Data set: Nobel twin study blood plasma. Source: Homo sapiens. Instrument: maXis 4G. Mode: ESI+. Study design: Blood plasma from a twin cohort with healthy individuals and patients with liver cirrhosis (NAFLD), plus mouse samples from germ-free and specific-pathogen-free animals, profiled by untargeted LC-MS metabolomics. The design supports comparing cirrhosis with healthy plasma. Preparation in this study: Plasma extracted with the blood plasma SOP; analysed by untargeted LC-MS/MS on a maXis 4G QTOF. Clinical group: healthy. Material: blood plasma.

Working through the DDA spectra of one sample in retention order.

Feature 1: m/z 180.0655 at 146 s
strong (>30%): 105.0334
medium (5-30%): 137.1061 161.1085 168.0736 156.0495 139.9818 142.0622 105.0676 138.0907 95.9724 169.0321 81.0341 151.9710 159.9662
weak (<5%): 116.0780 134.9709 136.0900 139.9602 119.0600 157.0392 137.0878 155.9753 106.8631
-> Composition C9H10NO3+; not identified further. (p = 0.92).
Assigned peaks: m/z 105.0334 C7H5O+ | m/z 81.0341 C5H5O+

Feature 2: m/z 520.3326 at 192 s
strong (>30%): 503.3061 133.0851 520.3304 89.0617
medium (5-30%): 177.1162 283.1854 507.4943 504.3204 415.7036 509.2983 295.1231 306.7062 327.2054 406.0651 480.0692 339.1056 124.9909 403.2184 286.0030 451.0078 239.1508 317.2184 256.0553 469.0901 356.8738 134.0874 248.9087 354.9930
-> undecaethylene glycol, OCCOCCOCCOCCOCCOCCOCCOCCOCCOCCOCCO; C22H46O12, [M+NH4]+. No standard was run. (p = 0.92).
Structure candidates for C22H46O12 [M+NH4]+, most likely first: 92% undecaethylene glycol, OCCOCCOCCOCCOCCOCCOCCOCCOCCOCCOCCO | 8% not listed
Assigned peaks: m/z 520.3304 C22H50NO12+ precursor | m/z 503.3061 C22H47O12+ | m/z 133.0851 C6H13O3+ (piece *CCOCCOCCO)

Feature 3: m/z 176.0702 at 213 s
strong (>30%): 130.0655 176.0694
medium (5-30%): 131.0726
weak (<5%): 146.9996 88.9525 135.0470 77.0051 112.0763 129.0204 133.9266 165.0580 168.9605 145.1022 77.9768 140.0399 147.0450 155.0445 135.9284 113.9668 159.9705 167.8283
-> C10H10NO2+; most likely C10H9NO2 as [M+H]+. No structure assigned. Class: Indoles and derivatives. (p = 0.97).
Structure candidates for C10H9NO2 [M+H]+, most likely first: 44% Indole-3-acetic acid, O=C(O)Cc1c[nH]c2ccccc12 | 56% not listed
Assigned peaks: m/z 176.0694 C10H10NO2+ precursor | m/z 131.0726 C9H9N+• | m/z 130.0655 C9H8N+

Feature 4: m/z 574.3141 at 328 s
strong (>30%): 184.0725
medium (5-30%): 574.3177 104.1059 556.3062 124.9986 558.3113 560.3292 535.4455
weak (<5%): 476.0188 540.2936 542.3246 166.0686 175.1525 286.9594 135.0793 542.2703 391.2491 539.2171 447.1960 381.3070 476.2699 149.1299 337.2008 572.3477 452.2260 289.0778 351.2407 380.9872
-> Composition C28H49NO9P+; not identified further. (p = 0.95).
Structure candidates for C28H50NO10P [M+H-H2O]+, most likely first: 22% 2-(prostaglandin E2)-glycero-3-phosphocholine, CCCCCC(O)C=CC1C(O)CC(=O)C1CC=CCCCC(=O)OC(CO)COP(=O)([O-])OCC[N+](C)(C)C | 21% 2-(prostaglandin H2)-glycero-3-phosphocholine, CCCCCC(O)C=CC1C2CC(OO2)C1CC=CCCCC(=O)OC(CO)COP(=O)([O-])OCC[N+](C)(C)C | 57% not listed
Assigned peaks: m/z 574.3177 C28H49NO9P+ precursor | m/z 124.9986 C2H6O4P+ | m/z 104.1059 C5H14NO+

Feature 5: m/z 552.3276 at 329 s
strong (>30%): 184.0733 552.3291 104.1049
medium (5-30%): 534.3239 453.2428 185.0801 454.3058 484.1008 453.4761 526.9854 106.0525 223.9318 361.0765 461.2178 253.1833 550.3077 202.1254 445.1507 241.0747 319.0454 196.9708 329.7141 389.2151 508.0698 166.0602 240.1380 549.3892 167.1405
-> Composition C26H51NO9P+; not identified further. (p = 0.97).
Assigned peaks: m/z 552.3291 C26H51NO9P+ precursor | m/z 454.3058 C25H45NO4P+ | m/z 240.1380 C16H18NO+ | m/z 185.0801 C9H13O4+

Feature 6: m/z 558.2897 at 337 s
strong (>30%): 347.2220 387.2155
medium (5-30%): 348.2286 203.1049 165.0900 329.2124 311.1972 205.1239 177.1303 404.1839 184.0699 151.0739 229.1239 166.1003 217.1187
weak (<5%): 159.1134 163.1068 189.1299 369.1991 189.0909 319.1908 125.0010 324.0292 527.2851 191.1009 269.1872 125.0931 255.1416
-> Composition C27H44NO11+; not identified further. (p = 0.92).
Assigned peaks: m/z 348.2286 C21H32O4+• | m/z 347.2220 C21H31O4+ | m/z 329.2124 C24H27N+• | m/z 319.1908 C19H27O4+ | m/z 189.0909 C12H13O2+ | m/z 165.0900 C10H13O2+ | m/z 151.0739 C9H11O2+

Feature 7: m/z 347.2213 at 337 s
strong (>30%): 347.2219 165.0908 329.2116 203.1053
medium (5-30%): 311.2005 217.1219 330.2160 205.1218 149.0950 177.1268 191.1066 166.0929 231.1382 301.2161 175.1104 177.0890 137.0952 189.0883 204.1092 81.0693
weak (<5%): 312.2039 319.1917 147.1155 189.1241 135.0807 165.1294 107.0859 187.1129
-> Composition C21H31O4+; not identified further. (p = 1.00).
Assigned peaks: m/z 347.2219 C21H31O4+ precursor | m/z 329.2116 C21H29O3+ | m/z 311.2005 C21H27O2+ | m/z 301.2161 C20H29O2+ | m/z 231.1382 C15H19O2+ | m/z 217.1219 C14H17O2+ | m/z 205.1218 C13H17O2+ | m/z 203.1053 C13H15O2+ | m/z 191.1066 C12H15O2+ | m/z 177.1268 C12H17O+ | m/z 175.1104 C12H15O+ | m/z 165.0908 C10H13O2+ | m/z 149.0950 C10H13O+ | m/z 147.1155 C11H15+ | m/z 137.0952 C9H13O+ | m/z 135.0807 C9H11O+ | m/z 81.0693 C6H9+

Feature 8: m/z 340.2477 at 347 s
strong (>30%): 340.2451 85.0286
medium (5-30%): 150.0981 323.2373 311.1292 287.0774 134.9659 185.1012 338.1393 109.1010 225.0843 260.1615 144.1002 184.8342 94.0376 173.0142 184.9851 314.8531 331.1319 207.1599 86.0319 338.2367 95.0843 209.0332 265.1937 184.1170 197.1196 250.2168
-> Composition C19H34NO4+; not identified further. Class: Fatty Acyls. (p = 0.96).
Assigned peaks: m/z 340.2451 C19H34NO4+ precursor | m/z 250.2168 C16H28NO+ | m/z 109.1010 C8H13+ | m/z 95.0843 C7H11+ | m/z 85.0286 C4H5O2+
